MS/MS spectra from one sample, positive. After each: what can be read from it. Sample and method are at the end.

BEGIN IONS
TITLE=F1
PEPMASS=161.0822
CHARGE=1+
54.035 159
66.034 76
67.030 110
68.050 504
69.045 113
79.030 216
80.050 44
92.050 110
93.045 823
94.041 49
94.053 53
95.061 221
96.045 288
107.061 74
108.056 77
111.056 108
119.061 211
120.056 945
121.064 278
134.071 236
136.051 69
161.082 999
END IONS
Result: Ion formula C8H9N4+; adduct and structure open. It comes off at 0.1 min.
Peak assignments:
  161.082 precursor
  134.071 C7H8N3+ (HCN lost)
  121.064 C6H7N3+•
  120.056 C6H6N3+ (C2H3N lost)
  119.061 C7H7N2+ (CH2N2 lost)
  108.056 C5H6N3+ (C3H3N lost)
  107.061 C6H7N2+ (C2H2N2 lost)
  95.061 C5H7N2+ (C3H2N2 lost)
  94.041 C4H4N3+ (C4H5N lost)
  93.045 C5H5N2+ (C3H4N2 lost)
  92.050 C6H6N+ (C2H3N3 lost)
  80.050 C5H6N+ (C3H3N3 lost)
  79.030 C4H3N2+ (C4H6N2 lost)
  69.045 C3H5N2+ (C5H4N2 lost)
  68.050 C4H6N+ (C4H3N3 lost)
  67.030 C3H3N2+ (C5H6N2 lost)
  66.034 C4H4N+ (C4H5N3 lost)
  54.035 C3H4N+ (C5H5N3 lost)

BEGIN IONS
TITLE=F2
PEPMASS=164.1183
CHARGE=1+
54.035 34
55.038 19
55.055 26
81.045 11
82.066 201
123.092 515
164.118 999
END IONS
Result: Ion formula C9H14N3+; adduct and structure open. It comes off at 0.1 min.
Peak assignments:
  164.118 precursor
  123.092 C7H11N2+ (C2H3N lost)
  82.066 C5H8N+ (C4H6N2 lost)
  55.055 C4H7+ (C5H7N3 lost)
  54.035 C3H4N+ (C6H10N2 lost)

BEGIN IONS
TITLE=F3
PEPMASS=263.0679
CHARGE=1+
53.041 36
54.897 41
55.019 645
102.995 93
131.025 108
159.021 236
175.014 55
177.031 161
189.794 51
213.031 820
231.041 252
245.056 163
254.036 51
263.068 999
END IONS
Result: Not annotated. It comes off at 0.1 min.

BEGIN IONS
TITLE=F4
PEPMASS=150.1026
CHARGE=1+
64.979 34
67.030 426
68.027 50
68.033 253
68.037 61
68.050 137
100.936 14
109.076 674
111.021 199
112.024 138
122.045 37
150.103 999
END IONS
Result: Ion formula C8H12N3+; adduct and structure open. It comes off at 0.1 min.
Peak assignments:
  150.103 precursor
  109.076 C6H9N2+ (C2H3N lost)
  68.050 C4H6N+ (C4H6N2 lost)
  67.030 C3H3N2+ (C5H9N lost)

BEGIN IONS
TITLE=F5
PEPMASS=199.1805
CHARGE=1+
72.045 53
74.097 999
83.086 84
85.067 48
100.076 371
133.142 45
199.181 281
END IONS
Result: Likely formula C11H22N2O ([M+H]+, ion C11H23N2O+). Class: Organic carbonic acids and derivatives. It comes off at 0.1 min.
Peak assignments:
  199.181 precursor
  100.076 C5H10NO+ (C6H13N lost)
  83.086 C6H11+ (C5H12N2O lost)
  74.097 C4H12N+ (C7H11NO lost)
  72.045 C3H6NO+ (C8H17N lost)
Chance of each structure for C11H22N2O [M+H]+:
  3-cyclohexyl-1,1-diethylurea, CCN(CC)C(=O)NC1CCCCC1: 0.20
  not listed: 0.80

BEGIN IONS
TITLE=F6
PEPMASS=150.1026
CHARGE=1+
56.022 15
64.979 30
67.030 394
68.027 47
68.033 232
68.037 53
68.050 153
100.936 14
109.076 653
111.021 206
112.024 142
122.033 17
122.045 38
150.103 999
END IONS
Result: Ion formula C8H12N3+; adduct and structure open. It comes off at 0.2 min.
Peak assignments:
  150.103 precursor
  109.076 C6H9N2+ (C2H3N lost)
  68.050 C4H6N+ (C4H6N2 lost)
  67.030 C3H3N2+ (C5H9N lost)

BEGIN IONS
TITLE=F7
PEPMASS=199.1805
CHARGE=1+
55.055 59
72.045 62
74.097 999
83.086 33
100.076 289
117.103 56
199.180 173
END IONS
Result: Likely formula C11H22N2O ([M+H]+, ion C11H23N2O+). It comes off at 0.2 min.
Peak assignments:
  199.180 precursor
  117.103 C5H13N2O+ (C6H10 lost)
  100.076 C5H10NO+ (C6H13N lost)
  74.097 C4H12N+ (C7H11NO lost)
  72.045 C3H6NO+ (C8H17N lost)
  55.055 C4H7+ (C7H16N2O lost)
Chance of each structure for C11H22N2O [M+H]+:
  3-cyclohexyl-1,1-diethylurea, CCN(CC)C(=O)NC1CCCCC1: 0.20
  not listed: 0.80

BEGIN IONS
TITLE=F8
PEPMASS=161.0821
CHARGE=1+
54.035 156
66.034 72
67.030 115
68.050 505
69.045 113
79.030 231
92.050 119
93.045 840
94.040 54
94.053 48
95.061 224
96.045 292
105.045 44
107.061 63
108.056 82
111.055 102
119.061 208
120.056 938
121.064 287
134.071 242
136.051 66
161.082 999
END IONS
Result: Ion formula C8H9N4+; adduct and structure open. It comes off at 0.2 min.
Peak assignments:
  161.082 precursor
  134.071 C7H8N3+ (HCN lost)
  121.064 C6H7N3+•
  120.056 C6H6N3+ (C2H3N lost)
  119.061 C7H7N2+ (CH2N2 lost)
  108.056 C5H6N3+ (C3H3N lost)
  107.061 C6H7N2+ (C2H2N2 lost)
  105.045 C6H5N2+ (C2H4N2 lost)
  95.061 C5H7N2+ (C3H2N2 lost)
  94.040 C4H4N3+ (C4H5N lost)
  93.045 C5H5N2+ (C3H4N2 lost)
  92.050 C6H6N+ (C2H3N3 lost)
  79.030 C4H3N2+ (C4H6N2 lost)
  69.045 C3H5N2+ (C5H4N2 lost)
  68.050 C4H6N+ (C4H3N3 lost)
  67.030 C3H3N2+ (C5H6N2 lost)
  66.034 C4H4N+ (C4H5N3 lost)
  54.035 C3H4N+ (C5H5N3 lost)

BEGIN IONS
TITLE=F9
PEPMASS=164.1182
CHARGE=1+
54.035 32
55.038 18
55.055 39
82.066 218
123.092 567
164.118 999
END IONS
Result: Ion formula C9H14N3+; adduct and structure open. It comes off at 0.2 min.
Peak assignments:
  164.118 precursor
  123.092 C7H11N2+ (C2H3N lost)
  82.066 C5H8N+ (C4H6N2 lost)
  55.055 C4H7+ (C5H7N3 lost)
  54.035 C3H4N+ (C6H10N2 lost)

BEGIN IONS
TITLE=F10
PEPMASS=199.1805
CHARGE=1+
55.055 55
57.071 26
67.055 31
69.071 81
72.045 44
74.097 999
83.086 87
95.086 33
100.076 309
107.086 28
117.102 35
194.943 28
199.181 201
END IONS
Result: Likely formula C11H22N2O ([M+H]+, ion C11H23N2O+). It comes off at 0.4 min.
Peak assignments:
  199.181 precursor
  100.076 C5H10NO+ (C6H13N lost)
  83.086 C6H11+ (C5H12N2O lost)
  74.097 C4H12N+ (C7H11NO lost)
  72.045 C3H6NO+ (C8H17N lost)
  69.071 C5H9+ (C6H14N2O lost)
  55.055 C4H7+ (C7H16N2O lost)
Chance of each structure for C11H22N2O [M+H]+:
  3-cyclohexyl-1,1-diethylurea, CCN(CC)C(=O)NC1CCCCC1: 0.20
  not listed: 0.80

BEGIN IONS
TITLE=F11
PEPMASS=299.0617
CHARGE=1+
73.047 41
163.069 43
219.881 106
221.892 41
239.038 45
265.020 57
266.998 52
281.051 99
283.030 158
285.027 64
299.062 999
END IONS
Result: Unknown. It comes off at 0.4 min.

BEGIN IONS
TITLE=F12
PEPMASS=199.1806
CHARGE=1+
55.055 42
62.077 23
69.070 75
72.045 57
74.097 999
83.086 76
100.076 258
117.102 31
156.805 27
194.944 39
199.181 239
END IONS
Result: Likely formula C11H22N2O ([M+H]+, ion C11H23N2O+). It comes off at 0.5 min.
Peak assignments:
  199.181 precursor
  100.076 C5H10NO+ (C6H13N lost)
  83.086 C6H11+ (C5H12N2O lost)
  74.097 C4H12N+ (C7H11NO lost)
  72.045 C3H6NO+ (C8H17N lost)
  69.070 C5H9+ (C6H14N2O lost)
  55.055 C4H7+ (C7H16N2O lost)
Chance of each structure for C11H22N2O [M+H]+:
  3-cyclohexyl-1,1-diethylurea, CCN(CC)C(=O)NC1CCCCC1: 0.20
  not listed: 0.80

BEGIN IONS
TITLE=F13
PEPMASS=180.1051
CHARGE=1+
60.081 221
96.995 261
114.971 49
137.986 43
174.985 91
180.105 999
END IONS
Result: Unknown. It comes off at 0.6 min.

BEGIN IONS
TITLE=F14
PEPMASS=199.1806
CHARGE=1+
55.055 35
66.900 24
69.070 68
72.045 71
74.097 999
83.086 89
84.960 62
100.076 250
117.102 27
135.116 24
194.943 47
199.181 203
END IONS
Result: Likely formula C11H22N2O ([M+H]+, ion C11H23N2O+). Class: Organic carbonic acids and derivatives. It comes off at 0.6 min.
Peak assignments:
  199.181 precursor
  100.076 C5H10NO+ (C6H13N lost)
  83.086 C6H11+ (C5H12N2O lost)
  74.097 C4H12N+ (C7H11NO lost)
  72.045 C3H6NO+ (C8H17N lost)
  69.070 C5H9+ (C6H14N2O lost)
Chance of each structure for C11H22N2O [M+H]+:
  3-cyclohexyl-1,1-diethylurea, CCN(CC)C(=O)NC1CCCCC1: 0.20
  not listed: 0.80

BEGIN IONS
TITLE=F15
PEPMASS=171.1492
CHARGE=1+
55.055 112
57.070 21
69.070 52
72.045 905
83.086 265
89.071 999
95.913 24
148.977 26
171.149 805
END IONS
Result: Likely formula C9H18N2O ([M+H]+, ion C9H19N2O+). It comes off at 0.6 min.
Peak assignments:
  171.149 precursor
  89.071 C3H9N2O+ (C6H10 lost)
  83.086 C6H11+ (C3H8N2O lost)
  72.045 C3H6NO+ (C6H13N lost)
  69.070 C5H9+ (C4H10N2O lost)
  55.055 C4H7+ (C5H12N2O lost)
Chance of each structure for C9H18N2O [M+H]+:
  3-Cyclohexyl-1,1-dimethylurea, CN(C)C(=O)NC1CCCCC1: 0.24
  not listed: 0.76

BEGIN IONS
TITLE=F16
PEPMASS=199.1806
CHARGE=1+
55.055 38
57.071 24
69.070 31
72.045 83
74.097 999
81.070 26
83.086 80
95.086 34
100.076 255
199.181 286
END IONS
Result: Likely formula C11H22N2O ([M+H]+, ion C11H23N2O+). It comes off at 0.7 min.
Peak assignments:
  199.181 precursor
  100.076 C5H10NO+ (C6H13N lost)
  83.086 C6H11+ (C5H12N2O lost)
  74.097 C4H12N+ (C7H11NO lost)
  72.045 C3H6NO+ (C8H17N lost)
Chance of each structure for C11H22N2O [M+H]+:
  3-cyclohexyl-1,1-diethylurea, CCN(CC)C(=O)NC1CCCCC1: 0.20
  not listed: 0.80

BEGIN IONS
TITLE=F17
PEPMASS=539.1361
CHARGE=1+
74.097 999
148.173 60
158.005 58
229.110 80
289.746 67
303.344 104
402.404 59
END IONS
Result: No confident match or formula. It comes off at 0.7 min.

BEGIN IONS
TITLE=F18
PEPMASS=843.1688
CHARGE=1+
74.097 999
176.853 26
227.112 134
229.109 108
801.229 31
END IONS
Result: Unassigned. It comes off at 0.7 min.

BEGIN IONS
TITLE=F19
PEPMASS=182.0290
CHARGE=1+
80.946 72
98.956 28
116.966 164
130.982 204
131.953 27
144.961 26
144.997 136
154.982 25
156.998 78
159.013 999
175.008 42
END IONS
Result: Not annotated. It comes off at 0.7 min.

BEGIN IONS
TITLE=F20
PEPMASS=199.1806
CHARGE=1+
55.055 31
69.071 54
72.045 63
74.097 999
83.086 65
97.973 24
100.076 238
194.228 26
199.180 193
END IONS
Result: Likely formula C11H22N2O ([M+H]+, ion C11H23N2O+). Class: Organic carbonic acids and derivatives. It comes off at 0.8 min.
Peak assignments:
  199.180 precursor
  100.076 C5H10NO+ (C6H13N lost)
  83.086 C6H11+ (C5H12N2O lost)
  74.097 C4H12N+ (C7H11NO lost)
  72.045 C3H6NO+ (C8H17N lost)
  69.071 C5H9+ (C6H14N2O lost)
Chance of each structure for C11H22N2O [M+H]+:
  3-cyclohexyl-1,1-diethylurea, CCN(CC)C(=O)NC1CCCCC1: 0.20
  not listed: 0.80

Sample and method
MS platform: Q Exactive HF
Study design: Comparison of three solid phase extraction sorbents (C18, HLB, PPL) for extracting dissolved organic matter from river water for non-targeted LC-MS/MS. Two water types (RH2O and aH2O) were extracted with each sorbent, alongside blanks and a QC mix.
This injection: run type: blank
Dataset: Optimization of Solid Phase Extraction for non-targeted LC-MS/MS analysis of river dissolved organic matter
